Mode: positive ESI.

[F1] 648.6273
95.085: 75 (C7H11+)
97.101: 100 (C7H13+)
109.101: 97 (C8H13+)
110.104: 35
111.116: 89 (C8H15+)
121.101: 29 (C9H13+)
123.117: 93 (C9H15+)
124.120: 38
135.116: 29 (C10H15+)
137.132: 49 (C10H17+)
138.136: 24
151.147: 55 (C11H19+)
264.268: 84 (C18H34N+)
265.273: 74
282.278: 24 (C18H36NO+)
283.282: 24
475.515: 24
631.613: 48
Result: Level 3: Cer 18:1;O2/24:1 | C42H81NO3 | [M+H]+. RT = 64.7 min

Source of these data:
Sample origin: Homo sapiens
Mass spectrometer: LTQ Orbitrap Velos
Run details: extract: MPLEx chloroform phase (lipids); material: primary human microvascular endothelial cells; time: 48 h; treatment: mock infection; method: lipidomics, positive mode, HSS T3 column, LTQ Orbitrap Velos
Study: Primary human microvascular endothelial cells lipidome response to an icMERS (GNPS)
Tags: omics, lipidomics, MERS-CoV
